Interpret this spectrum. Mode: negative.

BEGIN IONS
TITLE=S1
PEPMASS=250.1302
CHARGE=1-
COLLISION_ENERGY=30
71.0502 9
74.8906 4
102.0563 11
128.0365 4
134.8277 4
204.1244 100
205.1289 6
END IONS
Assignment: Composition C10H20NO6-; not identified further. Confidence 1.00. Retention 3.2 min.
Fragment ions: 204.1244: C9H18NO4- (loss of CH2O2); 102.0563: C4H8NO2-; 71.0502: C4H7O-

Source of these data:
Instrument: Thermo Scientific Q Exactive Plus
